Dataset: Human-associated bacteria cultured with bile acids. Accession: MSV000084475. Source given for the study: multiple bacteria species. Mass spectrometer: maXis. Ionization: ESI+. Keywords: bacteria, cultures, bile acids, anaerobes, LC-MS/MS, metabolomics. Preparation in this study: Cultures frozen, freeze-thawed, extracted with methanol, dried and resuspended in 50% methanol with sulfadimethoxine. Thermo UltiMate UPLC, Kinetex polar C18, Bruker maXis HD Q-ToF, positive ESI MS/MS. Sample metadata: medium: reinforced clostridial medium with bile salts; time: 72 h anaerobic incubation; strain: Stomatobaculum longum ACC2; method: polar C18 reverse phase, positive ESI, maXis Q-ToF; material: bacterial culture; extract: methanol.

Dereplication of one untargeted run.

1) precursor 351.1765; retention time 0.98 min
strong (>30%): 86.0963 [C5H12N+] 164.1065 [C10H14NO+] 212.1271 [C11H18NO3+] 230.1387 [C11H20NO4+] 267.1342 [C13H19N2O4+ (CH8O4 lost)]
medium (5-30%): 84.0809 [C5H10N+] 96.0437 [C5H6NO+] 97.0285 [C5H5O2+] 129.1031 [C6H13N2O+] 144.0665 [C6H10NO3+] 154.0487 168.1026 [C9H14NO2+] 189.1220 194.1157 202.0703 [C8H12NO5+] 231.1412 297.1442 [C14H21N2O5+ (3 H2O lost)] 315.1550 [C14H23N2O6+ (2 H2O lost)]
Result: Likely formula C14H26N2O8 ([M+H]+, ion C14H27N2O8+). Class: Carboxylic acids and derivatives. Estimated probability 0.98.
Chance of each structure for C14H26N2O8 [M+H]+: CC(C)CC(NCC(=O)C(O)C(O)C(O)CO)C(=O)NCC(=O)O (in silico) (0.10); CCC(C)C(NCC(=O)C(O)C(O)C(O)CO)C(=O)NCC(=O)O (in silico) (0.04); not listed (0.86)

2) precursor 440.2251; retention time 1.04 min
strong (>30%): 255.1451 [C11H19N4O3+] 440.2248 [C18H30N7O6+ precursor]
medium (5-30%): 84.0796 112.0859 113.0712 [C5H9N2O+] 115.0860 [C5H11N2O+] 127.0857 [C6H11N2O+] 129.1012 140.0808 158.0915 [C6H12N3O2+] 175.1191 [C6H15N4O2+] 212.1377 [C8H16N6O+•] 238.1181 [C11H16N3O3+] 256.1492 266.1170 269.1283 312.1683 423.2015
Result: Likely formula C18H29N7O6 ([M+H]+, ion C18H30N7O6+). Class: Polypeptides. Estimated probability 0.90.
Chance of each structure for C18H29N7O6 [M+H]+: N=C(N)NCCCC(NC(=O)C1CCCN1C(=O)CNC(=O)C1CCC(=O)N1)C(=O)O (in silico) (0.16); not listed (0.84)

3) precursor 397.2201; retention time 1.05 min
strong (>30%): 110.0712 [C5H8N3+] 227.1138 [C9H15N4O3+]
medium (5-30%): 86.0961 [C5H12N+] 111.0738 129.1018 [C6H13N2O+] 143.1162 209.0997
weak (<5%): 84.0441 [C4H6NO+] 93.0449 115.0859 136.0742 138.0672 156.0760 245.1414 251.1461 290.1653 308.1774 362.1855
Result: Likely formula C17H28N6O5 ([M+H]+, ion C17H29N6O5+). Estimated probability 0.95.
Chance of each structure for C17H28N6O5 [M+H]+: CC(C)CC(NC(=O)CN)C(=O)NC(Cc1cnc[nH]1)C(=O)NC(C)C(=O)O (in silico) (0.12); CCC(C)C(NC(=O)CN)C(=O)NC(Cc1cnc[nH]1)C(=O)NC(C)C(=O)O (in silico) (0.10); not listed (0.78)

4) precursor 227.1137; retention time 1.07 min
strong (>30%): 110.0710 [C5H8N3+]
medium (5-30%): 83.0602 [C4H7N2+] 84.0807 [C5H10N+] 86.0967 [C5H12N+] 93.0450 [C5H5N2+] 95.0601 [C5H7N2+] 112.0861 [C5H10N3+] 115.0881 120.0816 [C8H10N+] 127.0883 129.1016 [C6H13N2O+ (C3H2N2O2 lost)] 132.0787 139.0919 153.1043 181.0971 184.0912
weak (<5%): 85.0873 96.0569
Result: Likely formula C9H14N4O3 ([M+H]+, ion C9H15N4O3+). Estimated probability 0.99.
Chance of each structure for C9H14N4O3 [M+H]+: Alanylhistidine, CC(N)C(=O)NC(Cc1cnc[nH]1)C(=O)O (0.07); CC(NC(=O)C(N)Cc1cnc[nH]1)C(=O)O (0.07); Carnosine, NCCC(=O)NC(Cc1cnc[nH]1)C(=O)O (0.06); not listed (0.80)

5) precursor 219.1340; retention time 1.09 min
strong (>30%): 86.0957 [C5H12N+]
medium (5-30%): 87.0999 110.0717 128.1066 [C7H14NO+ (C2H5NO3 lost)] 132.1027 [C6H14NO2+ (C3H5NO2 lost)] 173.1306 174.1340
weak (<5%): 84.0801 [C5H10N+] 85.0863 87.0568 93.0494 112.0825 133.1061 139.9976 143.1150 155.1168 172.0965 174.0889
Result: Likely formula C9H18N2O4 ([M+H]+, ion C9H19N2O4+). Estimated probability 0.93.
Chance of each structure for C9H18N2O4 [M+H]+: Serylleucine, CC(C)CC(NC(=O)C(N)CO)C(=O)O (0.30); Ser-Ile, CCC(C)C(NC(=O)C(N)CO)C(=O)O (0.06); not listed (0.64)

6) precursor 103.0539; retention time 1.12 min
strong (>30%): 77.0384 [C6H5+ (C2H2 lost)] 103.0536 [C8H7+ precursor]
medium (5-30%): 75.0227 76.0296 78.0409 81.0336 95.0487
weak (<5%): 79.0558 87.0194 88.0255 96.0531
Result: Composition C8H7+; not identified further. Estimated probability 0.99.

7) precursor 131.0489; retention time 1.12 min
strong (>30%): 77.0384 [C6H5+ (C3H2O lost)] 103.0542 [C8H7+ (CO lost)]
medium (5-30%): 95.0486 104.0567 105.0448
weak (<5%): 78.0462 81.0322 83.0675 84.0784 96.0523 102.0471 105.0155 105.0690 117.0549 131.0454
Result: Composition C9H7O+; not identified further. Estimated probability 1.00.

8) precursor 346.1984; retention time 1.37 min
strong (>30%): 86.0960 [C5H12N+] 102.0543 [C4H8NO2+] 116.0703 [C5H10NO2+] 201.1244 [C9H17N2O3+] 227.1033 [C10H15N2O4+]
medium (5-30%): 84.0439 [C4H6NO+] 110.0721 [C5H8N3+] 117.0726 129.1040 130.0514 181.0972 [C9H13N2O2+] 185.1647 [C10H21N2O+] 209.0901 215.1399 [C10H19N2O3+] 228.1080 229.1199 [C13H15N3O+•] 230.1172 [C14H16NO2+] 253.1648 [C11H25O6+ (C4H3N3 lost)]
Result: Likely formula C15H27N3O6 ([M+H]+, ion C15H28N3O6+). Estimated probability 0.90.
